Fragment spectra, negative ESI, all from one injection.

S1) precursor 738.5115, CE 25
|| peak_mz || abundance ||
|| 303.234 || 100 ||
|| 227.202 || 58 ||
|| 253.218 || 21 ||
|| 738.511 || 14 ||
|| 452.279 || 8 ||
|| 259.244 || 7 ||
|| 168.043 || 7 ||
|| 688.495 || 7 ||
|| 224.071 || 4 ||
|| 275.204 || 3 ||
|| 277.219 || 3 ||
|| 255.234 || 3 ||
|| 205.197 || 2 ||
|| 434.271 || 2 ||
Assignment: Fragment formulas: 452.279 C21H43NO7P-, 303.234 C20H31O2-, 227.202 C14H27O2-. Level 3: related to PE 38:4, with -C2H4 (-28.0313 Da). Formula C41H74NO8P, [M-H]-. The scaffold is a hypothesis. Retention time: 491 s.

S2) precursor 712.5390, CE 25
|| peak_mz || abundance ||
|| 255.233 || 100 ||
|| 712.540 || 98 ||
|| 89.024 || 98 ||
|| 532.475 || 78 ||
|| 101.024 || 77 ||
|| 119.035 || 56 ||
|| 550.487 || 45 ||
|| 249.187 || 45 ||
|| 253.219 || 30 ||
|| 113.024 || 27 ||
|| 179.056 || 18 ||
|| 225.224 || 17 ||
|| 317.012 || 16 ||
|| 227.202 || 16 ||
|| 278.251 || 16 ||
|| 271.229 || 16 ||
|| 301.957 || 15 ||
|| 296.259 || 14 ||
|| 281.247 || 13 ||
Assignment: Fragments: 532.475 C34H62NO3-, 255.233 C16H31O2-, 119.035 C4H7O4-. Likely formula C40H75NO9 ([M-H]-, ion C40H74NO9-). Class: Sphingolipids. Retention time: 492 s.

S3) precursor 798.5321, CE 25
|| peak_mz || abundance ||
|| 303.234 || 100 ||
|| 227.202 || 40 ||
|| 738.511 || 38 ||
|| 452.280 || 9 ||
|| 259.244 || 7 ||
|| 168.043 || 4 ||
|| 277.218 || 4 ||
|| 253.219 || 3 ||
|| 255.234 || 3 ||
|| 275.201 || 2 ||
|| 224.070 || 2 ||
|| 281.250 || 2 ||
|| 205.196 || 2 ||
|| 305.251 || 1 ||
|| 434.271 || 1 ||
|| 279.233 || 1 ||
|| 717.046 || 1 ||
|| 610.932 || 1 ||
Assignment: Fragment formulas: 738.511 C41H73NO8P-, 452.280 C21H43NO7P-, 303.234 C20H31O2-, 259.244 C19H31-, 227.202 C14H27O2-, 168.043 C4H11NO4P-. Fragments are those of a phosphatidylcholine. Mass fits PC 14:0_20:4, C42H76NO8P, as [M+HCOO]-. Double-bond positions are not determined. Retention time: 493 s.

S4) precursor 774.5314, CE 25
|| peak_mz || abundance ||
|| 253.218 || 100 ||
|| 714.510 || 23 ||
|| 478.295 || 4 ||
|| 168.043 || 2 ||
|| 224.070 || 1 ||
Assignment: Level 3: PC 16:1_16:1 | C40H76NO8P | [M+HCOO]-. Retention time: 496 s.

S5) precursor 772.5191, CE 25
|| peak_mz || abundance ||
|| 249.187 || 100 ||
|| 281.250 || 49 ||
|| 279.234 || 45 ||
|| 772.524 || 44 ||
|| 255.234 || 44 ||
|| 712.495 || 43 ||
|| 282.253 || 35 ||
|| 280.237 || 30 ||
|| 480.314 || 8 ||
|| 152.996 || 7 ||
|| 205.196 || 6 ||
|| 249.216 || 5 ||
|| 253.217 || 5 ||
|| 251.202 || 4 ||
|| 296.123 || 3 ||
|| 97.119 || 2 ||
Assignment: Main product ions: 281.250 C18H33O2-, 279.234 C18H31O2-, 255.234 C16H31O2-, 249.187 C16H25O2-. phosphatidylcholine; PC 16:0_16:3; C40H74NO8P; [M+HCOO]-. Retention time: 497 s.

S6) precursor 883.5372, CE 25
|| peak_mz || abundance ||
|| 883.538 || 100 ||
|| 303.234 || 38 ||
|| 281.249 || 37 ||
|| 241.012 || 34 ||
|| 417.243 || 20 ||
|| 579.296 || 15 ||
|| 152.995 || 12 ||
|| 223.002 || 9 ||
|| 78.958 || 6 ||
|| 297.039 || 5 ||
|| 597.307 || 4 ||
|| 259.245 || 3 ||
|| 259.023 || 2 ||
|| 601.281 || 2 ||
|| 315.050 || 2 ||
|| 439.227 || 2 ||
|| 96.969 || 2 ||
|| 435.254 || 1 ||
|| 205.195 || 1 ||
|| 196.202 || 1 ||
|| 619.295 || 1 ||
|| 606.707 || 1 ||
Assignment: Main product ions: 417.243 C21H38O6P-, 303.234 C20H31O2-, 281.249 C18H33O2-, 241.012 C6H10O8P-. PI 18:1_20:4, C47H81O13P, [M-H]-; phosphatidylinositol by its class-specific fragments. Retention time: 497 s.

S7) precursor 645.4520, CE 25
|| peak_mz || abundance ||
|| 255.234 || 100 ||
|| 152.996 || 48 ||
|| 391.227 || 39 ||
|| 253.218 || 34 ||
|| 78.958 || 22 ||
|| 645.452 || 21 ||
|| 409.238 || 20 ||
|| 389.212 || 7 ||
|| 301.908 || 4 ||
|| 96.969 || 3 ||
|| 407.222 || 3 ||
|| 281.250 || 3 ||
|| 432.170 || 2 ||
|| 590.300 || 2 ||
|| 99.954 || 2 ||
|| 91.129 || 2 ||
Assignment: Fragments: 255.234 C16H31O2-, 152.996 C3H6O5P-. Lipid: PA 16:0_16:1 (C35H67O8P, [M-H]-). Retention time: 498 s.

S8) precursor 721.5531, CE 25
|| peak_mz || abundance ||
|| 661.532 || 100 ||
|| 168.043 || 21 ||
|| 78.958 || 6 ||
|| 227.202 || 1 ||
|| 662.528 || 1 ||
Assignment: Main product ions: 661.532 C36H74N2O6P-, 168.043 C4H11NO4P-. Lipid: SM 32:0;O2 (C37H77N2O6P, [M+HCOO]-). Retention time: 499 s.

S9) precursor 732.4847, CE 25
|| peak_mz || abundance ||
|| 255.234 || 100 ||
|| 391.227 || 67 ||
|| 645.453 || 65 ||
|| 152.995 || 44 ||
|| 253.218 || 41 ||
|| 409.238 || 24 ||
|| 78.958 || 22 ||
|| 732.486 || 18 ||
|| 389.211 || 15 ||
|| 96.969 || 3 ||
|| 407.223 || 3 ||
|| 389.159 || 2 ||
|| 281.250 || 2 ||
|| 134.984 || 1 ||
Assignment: Main product ions: 645.453 C35H66O8P-, 391.227 C19H36O6P-, 255.234 C16H31O2-, 152.995 C3H6O5P-. Lipid: PS 16:0_16:1 (C38H72NO10P, [M-H]-). Retention time: 499 s.

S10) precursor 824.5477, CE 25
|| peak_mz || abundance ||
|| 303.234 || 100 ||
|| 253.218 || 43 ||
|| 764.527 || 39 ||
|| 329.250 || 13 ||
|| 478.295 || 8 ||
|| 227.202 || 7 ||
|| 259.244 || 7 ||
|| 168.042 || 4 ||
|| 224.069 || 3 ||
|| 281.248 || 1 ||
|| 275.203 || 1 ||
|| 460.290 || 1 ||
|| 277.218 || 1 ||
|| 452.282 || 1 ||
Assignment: Main product ions: 764.527 C43H75NO8P-, 478.295 C23H45NO7P-, 329.250 C22H33O2-, 303.234 C20H31O2-, 253.218 C16H29O2-, 227.202 C14H27O2-. phosphatidylcholine; PC 16:1_20:4; C44H78NO8P; [M+HCOO]-. Double-bond positions are not determined. Retention time: 500 s.

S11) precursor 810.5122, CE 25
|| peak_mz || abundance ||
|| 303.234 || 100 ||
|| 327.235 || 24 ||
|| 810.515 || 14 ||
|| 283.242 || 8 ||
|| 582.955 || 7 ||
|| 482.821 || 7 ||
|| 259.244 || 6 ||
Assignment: Fragment formulas: 327.235 C22H31O2-, 303.234 C20H31O2-, 259.244 C19H31-. Likely formula C47H74NO8P ([M-H]-, ion C47H73NO8P-). Class: Glycerophospholipids. Retention time: 500 s.

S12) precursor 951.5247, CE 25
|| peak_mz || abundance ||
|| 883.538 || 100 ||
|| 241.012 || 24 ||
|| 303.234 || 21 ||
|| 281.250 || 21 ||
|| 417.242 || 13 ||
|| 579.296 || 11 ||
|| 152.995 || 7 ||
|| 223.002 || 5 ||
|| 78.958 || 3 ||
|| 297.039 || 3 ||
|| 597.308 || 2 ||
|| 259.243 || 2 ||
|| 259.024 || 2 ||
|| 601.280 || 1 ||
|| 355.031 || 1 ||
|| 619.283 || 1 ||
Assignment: [M-H+HCOONa]- of PI 38:5, C47H81O13P. This ion alone may not settle the call. Retention time: 500 s.

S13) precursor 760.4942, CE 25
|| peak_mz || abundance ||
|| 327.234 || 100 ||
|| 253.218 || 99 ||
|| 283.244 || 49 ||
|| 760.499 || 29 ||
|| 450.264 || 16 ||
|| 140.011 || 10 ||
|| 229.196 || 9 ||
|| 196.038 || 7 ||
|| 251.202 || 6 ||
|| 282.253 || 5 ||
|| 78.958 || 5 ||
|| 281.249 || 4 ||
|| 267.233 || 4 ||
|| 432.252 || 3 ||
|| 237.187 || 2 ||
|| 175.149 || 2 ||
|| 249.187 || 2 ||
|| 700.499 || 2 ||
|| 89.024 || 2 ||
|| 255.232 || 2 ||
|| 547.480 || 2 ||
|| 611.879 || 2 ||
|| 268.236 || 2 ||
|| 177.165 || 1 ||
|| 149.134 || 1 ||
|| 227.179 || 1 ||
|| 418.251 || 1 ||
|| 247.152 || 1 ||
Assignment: Fragment formulas: 327.234 C22H31O2-, 253.218 C16H29O2-. PE 16:1_22:6, C43H72NO8P, [M-H]-; phosphatidylethanolamine by its class-specific fragments. Retention time: 502 s.

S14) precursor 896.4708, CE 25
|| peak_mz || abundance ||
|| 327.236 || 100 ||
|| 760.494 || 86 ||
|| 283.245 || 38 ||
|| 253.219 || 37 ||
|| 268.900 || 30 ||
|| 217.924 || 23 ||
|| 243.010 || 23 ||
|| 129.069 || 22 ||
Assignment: Unassigned. Retention time: 503 s.

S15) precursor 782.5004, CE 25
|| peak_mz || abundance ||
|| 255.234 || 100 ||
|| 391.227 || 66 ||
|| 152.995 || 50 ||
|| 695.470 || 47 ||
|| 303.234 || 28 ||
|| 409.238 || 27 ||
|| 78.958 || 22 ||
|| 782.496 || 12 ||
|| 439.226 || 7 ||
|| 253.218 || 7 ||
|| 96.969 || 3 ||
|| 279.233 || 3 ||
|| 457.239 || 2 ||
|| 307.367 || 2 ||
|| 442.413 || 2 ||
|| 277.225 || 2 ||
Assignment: Assigned ions: 391.227 C19H36O6P-, 255.234 C16H31O2-, 152.995 C3H6O5P-. Head-group and chain ions give phosphatidylserine: PS 16:0_20:4, C42H74NO10P, [M-H]-. Retention time: 505 s.

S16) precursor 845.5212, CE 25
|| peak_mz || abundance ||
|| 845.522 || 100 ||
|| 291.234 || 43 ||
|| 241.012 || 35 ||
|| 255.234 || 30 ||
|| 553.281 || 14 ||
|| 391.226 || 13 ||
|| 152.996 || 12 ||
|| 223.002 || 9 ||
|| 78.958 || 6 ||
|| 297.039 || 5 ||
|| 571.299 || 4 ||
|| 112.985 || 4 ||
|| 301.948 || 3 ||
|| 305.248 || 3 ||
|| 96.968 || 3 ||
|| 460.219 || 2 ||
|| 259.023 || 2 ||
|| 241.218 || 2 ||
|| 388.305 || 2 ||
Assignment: Assigned ions: 291.234 C19H31O2-, 255.234 C16H31O2-, 241.012 C6H10O8P-. Fragments are those of a phosphatidylinositol. Mass fits PI 16:0_19:3, C44H79O13P, as [M-H]-. Retention time: 506 s.

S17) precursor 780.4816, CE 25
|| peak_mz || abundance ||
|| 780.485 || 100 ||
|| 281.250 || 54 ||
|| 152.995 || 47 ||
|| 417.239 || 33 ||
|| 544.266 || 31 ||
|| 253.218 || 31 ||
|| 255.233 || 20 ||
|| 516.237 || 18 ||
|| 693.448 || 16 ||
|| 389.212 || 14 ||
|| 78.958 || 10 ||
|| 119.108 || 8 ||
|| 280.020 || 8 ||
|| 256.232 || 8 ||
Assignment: Composition C40H72NNaO10P-; not identified further. This ion alone may not settle the call. Retention time: 506 s.

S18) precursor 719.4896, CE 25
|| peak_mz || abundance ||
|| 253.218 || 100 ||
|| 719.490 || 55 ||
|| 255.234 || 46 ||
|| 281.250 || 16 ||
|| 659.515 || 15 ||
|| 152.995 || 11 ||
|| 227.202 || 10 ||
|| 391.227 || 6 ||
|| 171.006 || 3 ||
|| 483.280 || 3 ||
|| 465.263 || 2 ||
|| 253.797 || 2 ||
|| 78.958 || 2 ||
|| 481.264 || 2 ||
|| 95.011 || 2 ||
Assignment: Peaks explained: 255.234 C16H31O2-, 253.218 C16H29O2-. Level 3: PG 16:0_16:1 | C38H73O10P | [M-H]-. Retention time: 507 s.

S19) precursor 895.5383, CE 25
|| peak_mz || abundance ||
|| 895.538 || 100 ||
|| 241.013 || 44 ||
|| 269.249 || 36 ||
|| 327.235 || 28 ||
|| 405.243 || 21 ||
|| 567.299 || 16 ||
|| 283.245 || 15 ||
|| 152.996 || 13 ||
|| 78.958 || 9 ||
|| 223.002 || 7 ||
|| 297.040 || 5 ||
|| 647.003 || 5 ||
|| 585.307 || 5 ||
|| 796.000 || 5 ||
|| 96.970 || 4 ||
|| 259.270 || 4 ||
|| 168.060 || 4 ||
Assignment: Fragments: 405.243 C20H38O6P-, 327.235 C22H31O2-, 269.249 C17H33O2-, 241.013 C6H10O8P-. PI 17:0_22:6, C48H81O13P, [M-H]-; phosphatidylinositol by its class-specific fragments. Retention time: 508 s.

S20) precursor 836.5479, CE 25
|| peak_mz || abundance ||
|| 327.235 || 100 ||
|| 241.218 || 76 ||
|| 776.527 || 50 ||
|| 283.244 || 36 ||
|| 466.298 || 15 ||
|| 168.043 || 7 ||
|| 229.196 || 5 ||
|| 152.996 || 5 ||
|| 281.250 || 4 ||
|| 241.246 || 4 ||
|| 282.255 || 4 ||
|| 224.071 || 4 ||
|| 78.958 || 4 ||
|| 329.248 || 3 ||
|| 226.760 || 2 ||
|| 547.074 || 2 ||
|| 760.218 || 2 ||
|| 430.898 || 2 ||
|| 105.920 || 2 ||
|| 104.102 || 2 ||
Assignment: Peaks explained: 327.235 C22H31O2-, 241.218 C15H29O2-. Lipid: PC 15:0_22:6 (C45H78NO8P, [M+HCOO]-). Double-bond positions are not determined. Retention time: 509 s.

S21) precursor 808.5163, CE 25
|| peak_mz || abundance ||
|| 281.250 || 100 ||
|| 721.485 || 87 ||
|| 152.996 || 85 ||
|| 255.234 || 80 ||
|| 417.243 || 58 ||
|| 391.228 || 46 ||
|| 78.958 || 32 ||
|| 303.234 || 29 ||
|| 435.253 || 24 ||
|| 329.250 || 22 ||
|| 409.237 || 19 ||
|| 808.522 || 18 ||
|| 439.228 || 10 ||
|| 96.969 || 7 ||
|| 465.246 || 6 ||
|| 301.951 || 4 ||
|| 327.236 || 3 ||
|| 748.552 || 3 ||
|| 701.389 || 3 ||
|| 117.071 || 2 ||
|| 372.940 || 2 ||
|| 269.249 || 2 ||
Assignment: Main product ions: 721.485 C41H70O8P-, 281.250 C18H33O2-. Level 3: PS 38:5 | C44H76NO10P | [M-H]-. Retention time: 509 s.

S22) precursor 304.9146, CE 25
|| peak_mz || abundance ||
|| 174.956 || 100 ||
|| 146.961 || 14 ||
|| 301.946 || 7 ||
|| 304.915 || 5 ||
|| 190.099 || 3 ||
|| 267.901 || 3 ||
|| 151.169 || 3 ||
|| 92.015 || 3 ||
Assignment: Unassigned. Retention time: 510 s.

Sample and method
Species: Homo sapiens
MS platform: ABI Sciex 6600 TripleTOF
Preparation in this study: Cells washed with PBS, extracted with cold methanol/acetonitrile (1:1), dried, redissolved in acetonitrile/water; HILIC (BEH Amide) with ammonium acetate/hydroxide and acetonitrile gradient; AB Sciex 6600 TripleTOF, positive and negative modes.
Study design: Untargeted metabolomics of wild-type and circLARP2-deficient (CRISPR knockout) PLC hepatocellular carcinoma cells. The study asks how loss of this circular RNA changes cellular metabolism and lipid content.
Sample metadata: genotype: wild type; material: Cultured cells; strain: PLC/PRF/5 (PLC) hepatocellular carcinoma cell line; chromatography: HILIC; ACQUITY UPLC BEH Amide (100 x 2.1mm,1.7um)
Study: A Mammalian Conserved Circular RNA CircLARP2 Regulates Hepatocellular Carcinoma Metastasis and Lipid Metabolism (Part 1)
